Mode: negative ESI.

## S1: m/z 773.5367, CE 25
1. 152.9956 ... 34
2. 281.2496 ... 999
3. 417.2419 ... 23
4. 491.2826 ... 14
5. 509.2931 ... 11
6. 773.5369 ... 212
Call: Lipid: PG 18:1_18:1 (C42H79O10P, [M-H]-). RT 538 s.
Fragment ions: m/z 773.5369 precursor; m/z 281.2496 C18H33O2-

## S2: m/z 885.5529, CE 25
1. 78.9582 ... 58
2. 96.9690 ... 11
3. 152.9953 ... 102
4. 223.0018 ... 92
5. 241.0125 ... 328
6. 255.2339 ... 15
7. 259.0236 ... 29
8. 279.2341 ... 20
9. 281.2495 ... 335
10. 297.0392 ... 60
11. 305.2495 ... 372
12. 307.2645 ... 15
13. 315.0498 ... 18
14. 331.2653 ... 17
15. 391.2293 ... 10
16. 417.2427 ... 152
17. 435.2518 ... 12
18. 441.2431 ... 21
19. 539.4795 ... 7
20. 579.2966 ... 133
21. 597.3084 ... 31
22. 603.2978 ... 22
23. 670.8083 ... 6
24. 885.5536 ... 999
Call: Level 3: PI 18:1_20:3 | C47H83O13P | [M-H]-. RT 538 s.
Fragment ions: m/z 885.5536 precursor; m/z 579.2966 C27H48O11P-; m/z 441.2431 C23H38O6P-; m/z 417.2427 C21H38O6P-; m/z 331.2653 C22H35O2-; m/z 315.0498 C9H16O10P-; m/z 305.2495 C20H33O2-; m/z 297.0392 C9H14O9P-; m/z 281.2495 C18H33O2-; m/z 279.2341 C18H31O2-; m/z 259.0236 C6H12O9P-; m/z 241.0125 C6H10O8P-; m/z 223.0018 C6H8O7P-; m/z 152.9953 C3H6O5P-

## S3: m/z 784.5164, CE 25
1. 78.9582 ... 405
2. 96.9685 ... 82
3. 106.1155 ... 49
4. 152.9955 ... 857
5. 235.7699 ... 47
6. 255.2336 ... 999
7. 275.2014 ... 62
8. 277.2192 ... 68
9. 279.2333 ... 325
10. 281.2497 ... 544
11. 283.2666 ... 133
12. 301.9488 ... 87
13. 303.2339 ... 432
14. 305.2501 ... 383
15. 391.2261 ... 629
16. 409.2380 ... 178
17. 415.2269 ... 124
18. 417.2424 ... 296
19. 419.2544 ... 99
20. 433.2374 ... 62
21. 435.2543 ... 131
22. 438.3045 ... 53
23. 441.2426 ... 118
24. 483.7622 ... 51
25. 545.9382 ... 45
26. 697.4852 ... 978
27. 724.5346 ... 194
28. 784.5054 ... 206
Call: [M-H]- of PS 36:3, C42H76NO10P (rule-based lipid annotation). Sum composition; the individual chains are not resolved. RT 538 s.
Fragment ions: m/z 697.4852 C39H70O8P-; m/z 441.2426 C23H38O6P-; m/z 435.2543 C21H40O7P-; m/z 433.2374 C21H38O7P-; m/z 417.2424 C21H38O6P-; m/z 415.2269 C21H36O6P-; m/z 409.2380 C19H38O7P-; m/z 391.2261 C19H36O6P-; m/z 305.2501 C20H33O2-; m/z 303.2339 C20H31O2-; m/z 281.2497 C18H33O2-; m/z 279.2333 C18H31O2-; m/z 255.2336 C16H31O2-; m/z 152.9955 C3H6O5P-

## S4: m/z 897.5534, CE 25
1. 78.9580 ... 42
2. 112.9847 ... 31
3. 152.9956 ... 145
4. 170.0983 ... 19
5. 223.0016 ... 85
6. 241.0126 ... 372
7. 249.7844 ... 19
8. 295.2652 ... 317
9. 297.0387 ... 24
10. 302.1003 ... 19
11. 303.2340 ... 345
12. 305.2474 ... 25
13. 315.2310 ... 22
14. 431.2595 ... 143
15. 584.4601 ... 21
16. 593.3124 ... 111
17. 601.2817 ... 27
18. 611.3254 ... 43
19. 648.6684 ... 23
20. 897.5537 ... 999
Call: Fragments are those of a phosphatidylinositol. Mass fits PI 19:1_20:4, C48H83O13P, as [M-H]-. RT 538 s.
Fragment ions: m/z 897.5537 precursor; m/z 601.2817 C29H46O11P-; m/z 593.3124 C28H50O11P-; m/z 431.2595 C29H35O3-; m/z 303.2340 C20H31O2-; m/z 297.0387 C9H14O9P-; m/z 295.2652 C19H35O2-; m/z 241.0126 C6H10O8P-; m/z 223.0016 C6H8O7P-; m/z 152.9956 C3H6O5P-

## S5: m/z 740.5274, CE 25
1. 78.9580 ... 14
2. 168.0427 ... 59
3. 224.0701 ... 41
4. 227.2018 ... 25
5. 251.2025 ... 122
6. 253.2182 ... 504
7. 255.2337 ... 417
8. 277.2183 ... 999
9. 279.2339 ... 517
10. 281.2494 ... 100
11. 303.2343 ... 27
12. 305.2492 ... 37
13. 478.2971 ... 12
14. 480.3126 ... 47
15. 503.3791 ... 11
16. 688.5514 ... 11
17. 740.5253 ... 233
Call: Ion C41H75NO8P-, likely [M-H]- of C41H76NO8P; structure open. Confidence 1.00. RT 538 s.
Fragment ions: m/z 740.5253 precursor; m/z 281.2494 C18H33O2-; m/z 279.2339 C18H31O2-; m/z 277.2183 C18H29O2-; m/z 255.2337 C16H31O2-; m/z 253.2182 C16H29O2-; m/z 251.2025 C16H27O2-; m/z 224.0701 C7H15NO5P-; m/z 168.0427 C4H11NO4P-
Chance of each structure for C41H76NO8P [M-H]-: CCCCCC=CCC=CCCCCCCCC(=O)OCC(COP(=O)(O)OCCN(C)C)OC(=O)CCCCCCCC=CCCCCCC, p=13%; CCCCCC=CCC=CCCCCCCCC(=O)OC(COC(=O)CCCCCCCC=CCCCCCC)COP(=O)(O)OCCN(C)C, p=5%; not listed, p=82%

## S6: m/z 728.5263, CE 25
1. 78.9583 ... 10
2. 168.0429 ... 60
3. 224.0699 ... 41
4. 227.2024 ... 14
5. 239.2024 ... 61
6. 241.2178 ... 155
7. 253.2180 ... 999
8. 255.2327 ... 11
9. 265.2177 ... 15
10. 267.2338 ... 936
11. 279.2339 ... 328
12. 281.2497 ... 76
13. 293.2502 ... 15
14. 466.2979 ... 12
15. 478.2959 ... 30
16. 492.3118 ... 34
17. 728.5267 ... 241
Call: Ion formula C40H75NO8P-; adduct and structure open. Confidence 1.00. RT 539 s.
Fragment ions: m/z 728.5267 precursor; m/z 281.2497 C18H33O2-; m/z 279.2339 C18H31O2-; m/z 267.2338 C17H31O2-; m/z 253.2180 C16H29O2-; m/z 241.2178 C15H29O2-; m/z 239.2024 C15H27O2-; m/z 224.0699 C7H15NO5P-; m/z 168.0429 C4H11NO4P-

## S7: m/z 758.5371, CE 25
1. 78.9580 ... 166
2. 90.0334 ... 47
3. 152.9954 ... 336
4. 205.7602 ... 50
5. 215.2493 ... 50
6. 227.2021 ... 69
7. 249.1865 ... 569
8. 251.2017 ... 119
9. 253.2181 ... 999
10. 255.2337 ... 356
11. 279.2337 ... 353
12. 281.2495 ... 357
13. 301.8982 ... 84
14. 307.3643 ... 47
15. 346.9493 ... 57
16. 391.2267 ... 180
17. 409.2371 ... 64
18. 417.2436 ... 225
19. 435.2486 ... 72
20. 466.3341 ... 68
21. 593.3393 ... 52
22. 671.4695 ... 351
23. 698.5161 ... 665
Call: Precursor ion composition C41H77NO9P-; no structure assigned. RT 539 s.
Fragment ions: m/z 698.5161 C39H73NO7P-; m/z 671.4695 C37H68O8P-; m/z 417.2436 C21H38O6P-; m/z 409.2371 C19H38O7P-; m/z 391.2267 C19H36O6P-; m/z 281.2495 C18H33O2-; m/z 279.2337 C18H31O2-; m/z 255.2337 C16H31O2-; m/z 253.2181 C16H29O2-; m/z 251.2017 C16H27O2-; m/z 249.1865 C16H25O2-; m/z 227.2021 C14H27O2-; m/z 152.9954 C3H6O5P-

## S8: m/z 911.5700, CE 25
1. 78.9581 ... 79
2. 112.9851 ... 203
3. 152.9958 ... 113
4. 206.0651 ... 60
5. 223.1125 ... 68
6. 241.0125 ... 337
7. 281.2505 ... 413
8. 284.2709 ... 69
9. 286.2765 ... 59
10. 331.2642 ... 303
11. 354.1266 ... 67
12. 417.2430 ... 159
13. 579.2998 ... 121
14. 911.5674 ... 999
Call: Lipid: PI 18:1_22:4 (C49H85O13P, [M-H]-). RT 540 s.
Fragment ions: m/z 911.5674 precursor; m/z 417.2430 C21H38O6P-; m/z 354.1266 C24H18O3-•; m/z 281.2505 C18H33O2-; m/z 241.0125 C6H10O8P-; m/z 152.9958 C3H6O5P-

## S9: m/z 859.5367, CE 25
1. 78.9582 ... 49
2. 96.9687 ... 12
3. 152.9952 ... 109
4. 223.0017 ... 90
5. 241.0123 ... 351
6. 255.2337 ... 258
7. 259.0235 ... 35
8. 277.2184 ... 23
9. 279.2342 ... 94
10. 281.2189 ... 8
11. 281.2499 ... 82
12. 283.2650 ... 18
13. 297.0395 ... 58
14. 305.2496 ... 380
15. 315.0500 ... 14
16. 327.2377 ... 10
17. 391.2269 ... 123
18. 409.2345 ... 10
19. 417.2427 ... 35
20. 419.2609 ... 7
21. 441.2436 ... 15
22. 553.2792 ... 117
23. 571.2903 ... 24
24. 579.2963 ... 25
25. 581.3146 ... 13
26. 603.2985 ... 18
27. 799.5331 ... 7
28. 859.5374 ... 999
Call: phosphatidylinositol; PI 16:0_20:3; C45H81O13P; [M-H]-. RT 540 s.
Fragment ions: m/z 859.5374 precursor; m/z 579.2963 C27H48O11P-; m/z 571.2903 C25H48O12P-; m/z 553.2792 C25H46O11P-; m/z 417.2427 C21H38O6P-; m/z 391.2269 C19H36O6P-; m/z 305.2496 C20H33O2-; m/z 297.0395 C9H14O9P-; m/z 283.2650 C18H35O2-; m/z 281.2499 C18H33O2-; m/z 279.2342 C18H31O2-; m/z 277.2184 C18H29O2-; m/z 259.0235 C6H12O9P-; m/z 255.2337 C16H31O2-; m/z 241.0123 C6H10O8P-; m/z 223.0017 C6H8O7P-

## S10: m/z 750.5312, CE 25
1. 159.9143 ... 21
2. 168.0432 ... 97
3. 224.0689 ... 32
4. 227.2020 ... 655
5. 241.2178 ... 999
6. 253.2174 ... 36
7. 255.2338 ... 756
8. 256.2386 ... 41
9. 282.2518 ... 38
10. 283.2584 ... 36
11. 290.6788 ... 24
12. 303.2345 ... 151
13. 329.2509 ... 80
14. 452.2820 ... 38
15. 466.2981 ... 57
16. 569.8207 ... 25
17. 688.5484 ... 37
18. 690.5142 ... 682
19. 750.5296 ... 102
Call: Lipid: PC 30:0 (C38H76NO8P, [M+HCOO]-). RT 540 s.
Fragment ions: m/z 750.5296 precursor; m/z 303.2345 C20H31O2-; m/z 255.2338 C16H31O2-; m/z 241.2178 C15H29O2-; m/z 227.2020 C14H27O2-; m/z 168.0432 C4H11NO4P-

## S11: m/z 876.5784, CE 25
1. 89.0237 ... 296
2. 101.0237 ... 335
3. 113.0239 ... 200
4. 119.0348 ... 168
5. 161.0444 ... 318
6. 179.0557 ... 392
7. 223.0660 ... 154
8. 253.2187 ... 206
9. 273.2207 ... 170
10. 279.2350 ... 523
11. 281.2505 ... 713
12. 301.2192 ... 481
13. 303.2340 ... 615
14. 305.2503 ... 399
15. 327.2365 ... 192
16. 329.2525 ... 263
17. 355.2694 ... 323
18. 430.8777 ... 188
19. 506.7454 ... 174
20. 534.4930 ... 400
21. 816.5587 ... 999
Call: phosphatidylcholine; PC 20:3_20:4; C48H82NO8P; [M+HCOO]-. Double-bond positions are not determined. RT 542 s.
Fragment ions: m/z 816.5587 C47H79NO8P-; m/z 305.2503 C20H33O2-; m/z 303.2340 C20H31O2-; m/z 301.2192 C20H29O2-; m/z 253.2187 C16H29O2-; m/z 179.0557 C6H11O6-; m/z 119.0348 C4H7O4-; m/z 113.0239 C5H5O3-

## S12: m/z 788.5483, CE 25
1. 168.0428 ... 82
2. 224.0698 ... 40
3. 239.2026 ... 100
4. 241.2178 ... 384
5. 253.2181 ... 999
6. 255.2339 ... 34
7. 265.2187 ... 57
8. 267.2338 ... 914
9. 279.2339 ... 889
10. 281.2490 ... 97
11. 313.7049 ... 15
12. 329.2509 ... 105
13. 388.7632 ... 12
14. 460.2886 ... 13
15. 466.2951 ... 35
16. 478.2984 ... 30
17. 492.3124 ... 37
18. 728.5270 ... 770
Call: Fragments are those of a phosphatidylcholine. Mass fits PC 33:2, C41H78NO8P, as [M+HCOO]-. RT 542 s.
Fragment ions: m/z 728.5270 C40H75NO8P-; m/z 281.2490 C18H33O2-; m/z 279.2339 C18H31O2-; m/z 267.2338 C17H31O2-; m/z 265.2187 C17H29O2-; m/z 253.2181 C16H29O2-; m/z 241.2178 C15H29O2-; m/z 239.2026 C15H27O2-; m/z 168.0428 C4H11NO4P-

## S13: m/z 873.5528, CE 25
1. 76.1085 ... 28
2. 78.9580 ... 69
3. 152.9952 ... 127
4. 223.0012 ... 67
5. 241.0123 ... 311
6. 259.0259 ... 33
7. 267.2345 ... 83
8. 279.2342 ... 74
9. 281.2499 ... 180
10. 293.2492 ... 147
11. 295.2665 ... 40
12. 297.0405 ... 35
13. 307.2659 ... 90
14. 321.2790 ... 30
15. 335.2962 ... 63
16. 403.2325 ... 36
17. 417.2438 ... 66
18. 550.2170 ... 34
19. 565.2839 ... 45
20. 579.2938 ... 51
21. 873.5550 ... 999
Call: Lipid: PI 37:3 (C46H83O13P, [M-H]-). RT 542 s.
Fragment ions: m/z 873.5550 precursor; m/z 417.2438 C28H33O3-; m/z 335.2962 C22H39O2-; m/z 307.2659 C20H35O2-; m/z 297.0405 C16H9O6-; m/z 293.2492 C19H33O2-; m/z 281.2499 C18H33O2-; m/z 279.2342 C18H31O2-; m/z 267.2345 C17H31O2-; m/z 259.0259 C13H7O6-; m/z 241.0123 C6H10O8P-; m/z 223.0012 C6H8O7P-

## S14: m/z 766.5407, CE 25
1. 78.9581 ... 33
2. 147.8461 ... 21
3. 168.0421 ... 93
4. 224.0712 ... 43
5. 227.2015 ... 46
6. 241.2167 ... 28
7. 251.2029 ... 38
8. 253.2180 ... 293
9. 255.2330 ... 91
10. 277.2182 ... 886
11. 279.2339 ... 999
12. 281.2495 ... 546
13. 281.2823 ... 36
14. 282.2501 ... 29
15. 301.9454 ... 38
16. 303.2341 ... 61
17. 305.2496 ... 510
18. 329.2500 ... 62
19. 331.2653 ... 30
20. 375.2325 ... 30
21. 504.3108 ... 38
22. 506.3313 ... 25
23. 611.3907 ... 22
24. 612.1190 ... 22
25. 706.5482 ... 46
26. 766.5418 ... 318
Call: Ion formula C43H77NO8P-; adduct and structure open. Confidence 0.97. RT 542 s.
Fragment ions: m/z 766.5418 precursor; m/z 329.2500 C22H33O2-; m/z 305.2496 C20H33O2-; m/z 303.2341 C20H31O2-; m/z 281.2495 C18H33O2-; m/z 279.2339 C18H31O2-; m/z 277.2182 C18H29O2-; m/z 255.2330 C16H31O2-; m/z 253.2180 C16H29O2-; m/z 227.2015 C14H27O2-

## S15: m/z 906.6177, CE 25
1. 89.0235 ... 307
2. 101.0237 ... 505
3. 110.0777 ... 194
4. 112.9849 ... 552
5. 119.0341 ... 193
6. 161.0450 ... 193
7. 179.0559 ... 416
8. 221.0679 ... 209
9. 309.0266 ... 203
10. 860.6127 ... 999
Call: Ion formula C47H88NO15-; adduct and structure open. Class: Sphingolipids. Confidence 0.92. RT 543 s.
Fragment ions: m/z 860.6127 C46H86NO13-; m/z 309.0266 C13H9O9-; m/z 221.0679 C8H13O7-; m/z 179.0559 C6H11O6-; m/z 101.0237 C4H5O3-

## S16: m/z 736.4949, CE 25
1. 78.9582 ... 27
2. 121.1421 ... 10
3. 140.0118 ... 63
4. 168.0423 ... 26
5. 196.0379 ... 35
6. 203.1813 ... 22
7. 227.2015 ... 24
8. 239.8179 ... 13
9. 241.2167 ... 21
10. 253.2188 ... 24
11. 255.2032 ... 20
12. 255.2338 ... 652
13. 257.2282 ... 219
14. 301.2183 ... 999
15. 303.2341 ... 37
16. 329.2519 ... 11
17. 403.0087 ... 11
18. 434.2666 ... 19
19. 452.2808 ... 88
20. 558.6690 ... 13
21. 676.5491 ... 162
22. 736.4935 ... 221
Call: Fragments are those of a phosphatidylethanolamine. Mass fits PE 16:0_20:5, C41H72NO8P, as [M-H]-. RT 543 s.
Fragment ions: m/z 736.4935 precursor; m/z 452.2808 C21H43NO7P-; m/z 301.2183 C20H29O2-; m/z 257.2282 C19H29-; m/z 255.2338 C16H31O2-; m/z 140.0118 C2H7NO4P-

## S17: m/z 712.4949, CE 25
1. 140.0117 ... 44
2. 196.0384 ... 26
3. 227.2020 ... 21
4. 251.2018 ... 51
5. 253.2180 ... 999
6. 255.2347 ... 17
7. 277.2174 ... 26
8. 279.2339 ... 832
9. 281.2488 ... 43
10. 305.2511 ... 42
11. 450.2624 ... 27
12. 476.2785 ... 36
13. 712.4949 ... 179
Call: Lipid: PE 16:1_18:2 (C39H72NO8P, [M-H]-). RT 543 s.
Fragment ions: m/z 712.4949 precursor; m/z 281.2488 C18H33O2-; m/z 279.2339 C18H31O2-; m/z 253.2180 C16H29O2-; m/z 251.2018 C16H27O2-; m/z 140.0117 C2H7NO4P-

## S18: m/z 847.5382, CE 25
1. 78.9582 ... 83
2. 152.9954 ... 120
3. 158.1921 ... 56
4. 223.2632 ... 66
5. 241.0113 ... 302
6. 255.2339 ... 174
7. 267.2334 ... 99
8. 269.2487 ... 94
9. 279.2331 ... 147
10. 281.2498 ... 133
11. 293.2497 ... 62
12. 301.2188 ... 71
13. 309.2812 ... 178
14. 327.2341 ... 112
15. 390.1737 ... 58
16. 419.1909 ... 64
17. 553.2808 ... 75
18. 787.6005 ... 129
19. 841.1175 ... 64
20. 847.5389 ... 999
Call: Fragments are those of a phosphatidylinositol. Mass fits PI 35:2, C44H81O13P, as [M-H]-. RT 544 s.
Fragment ions: m/z 847.5389 precursor; m/z 553.2808 C25H46O11P-; m/z 327.2341 C22H31O2-; m/z 309.2812 C20H37O2-; m/z 301.2188 C20H29O2-; m/z 293.2497 C19H33O2-; m/z 281.2498 C18H33O2-; m/z 279.2331 C18H31O2-; m/z 269.2487 C17H33O2-; m/z 267.2334 C17H31O2-; m/z 255.2339 C16H31O2-; m/z 152.9954 C3H6O5P-

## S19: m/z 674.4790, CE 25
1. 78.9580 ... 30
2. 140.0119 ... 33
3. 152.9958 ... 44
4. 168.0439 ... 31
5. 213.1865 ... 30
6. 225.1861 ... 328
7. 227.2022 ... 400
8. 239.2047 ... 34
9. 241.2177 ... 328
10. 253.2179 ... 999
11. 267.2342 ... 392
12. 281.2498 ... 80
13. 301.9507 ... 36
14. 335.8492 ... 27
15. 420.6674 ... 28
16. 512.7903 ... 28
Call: PE 31:1, C36H70NO8P, [M-H]-; phosphatidylethanolamine by its class-specific fragments. RT 544 s.
Fragment ions: m/z 281.2498 C18H33O2-; m/z 267.2342 C17H31O2-; m/z 253.2179 C16H29O2-; m/z 241.2177 C15H29O2-; m/z 227.2022 C14H27O2-; m/z 225.1861 C14H25O2-; m/z 152.9958 C3H6O5P-

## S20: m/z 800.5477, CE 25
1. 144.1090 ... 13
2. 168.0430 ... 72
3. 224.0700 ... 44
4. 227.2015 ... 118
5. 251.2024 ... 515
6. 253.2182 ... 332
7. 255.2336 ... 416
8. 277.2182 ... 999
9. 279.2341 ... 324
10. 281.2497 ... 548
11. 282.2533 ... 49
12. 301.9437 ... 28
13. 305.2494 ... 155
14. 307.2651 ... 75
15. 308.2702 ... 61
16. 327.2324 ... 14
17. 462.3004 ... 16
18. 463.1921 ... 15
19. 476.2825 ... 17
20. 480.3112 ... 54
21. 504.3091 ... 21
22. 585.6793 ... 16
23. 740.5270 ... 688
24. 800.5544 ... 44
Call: Fragments are those of a phosphatidylcholine. Mass fits PC 34:3, C42H78NO8P, as [M+HCOO]-. RT 544 s.
Fragment ions: m/z 800.5544 precursor; m/z 740.5270 C41H75NO8P-; m/z 480.3112 C23H47NO7P-; m/z 307.2651 C20H35O2-; m/z 305.2494 C20H33O2-; m/z 281.2497 C18H33O2-; m/z 279.2341 C18H31O2-; m/z 277.2182 C18H29O2-; m/z 255.2336 C16H31O2-; m/z 253.2182 C16H29O2-; m/z 251.2024 C16H27O2-; m/z 227.2015 C14H27O2-; m/z 224.0700 C7H15NO5P-; m/z 168.0430 C4H11NO4P-

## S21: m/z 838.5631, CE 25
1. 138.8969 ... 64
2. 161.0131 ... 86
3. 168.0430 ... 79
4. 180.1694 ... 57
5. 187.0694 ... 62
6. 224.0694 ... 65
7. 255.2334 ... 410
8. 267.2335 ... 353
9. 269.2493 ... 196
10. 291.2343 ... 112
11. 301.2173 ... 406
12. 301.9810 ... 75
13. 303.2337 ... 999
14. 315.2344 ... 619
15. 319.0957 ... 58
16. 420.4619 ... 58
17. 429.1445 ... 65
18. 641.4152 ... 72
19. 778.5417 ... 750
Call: phosphatidylcholine; PC 37:5; C45H80NO8P; [M+HCOO]-. Sum composition; the individual chains are not resolved. RT 544 s.
Fragment ions: m/z 778.5417 C44H77NO8P-; m/z 319.0957 C13H20O7P-; m/z 315.2344 C21H31O2-; m/z 303.2337 C20H31O2-; m/z 301.2173 C20H29O2-; m/z 291.2343 C19H31O2-; m/z 269.2493 C17H33O2-; m/z 267.2335 C17H31O2-; m/z 255.2334 C16H31O2-; m/z 224.0694 C7H15NO5P-; m/z 168.0430 C4H11NO4P-

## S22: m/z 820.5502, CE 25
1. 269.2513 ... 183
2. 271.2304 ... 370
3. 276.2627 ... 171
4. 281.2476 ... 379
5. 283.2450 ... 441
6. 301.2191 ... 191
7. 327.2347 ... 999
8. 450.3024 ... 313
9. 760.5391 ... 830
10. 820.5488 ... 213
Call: Ion formula probably C46H79NO9P-. RT 545 s.
Fragment ions: m/z 820.5488 precursor; m/z 450.3024 C29H40NO3-; m/z 327.2347 C22H31O2-; m/z 301.2191 C20H29O2-; m/z 271.2304 C19H29N-•

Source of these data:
Sample origin: Homo sapiens
Acquired on: ABI Sciex 6600 TripleTOF
Study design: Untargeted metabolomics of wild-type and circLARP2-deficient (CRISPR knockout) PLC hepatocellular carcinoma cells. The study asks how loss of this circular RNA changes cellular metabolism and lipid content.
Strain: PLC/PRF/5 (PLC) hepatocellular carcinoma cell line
Material: Cultured cells
Genotype: circLARP2 knockout
Sample: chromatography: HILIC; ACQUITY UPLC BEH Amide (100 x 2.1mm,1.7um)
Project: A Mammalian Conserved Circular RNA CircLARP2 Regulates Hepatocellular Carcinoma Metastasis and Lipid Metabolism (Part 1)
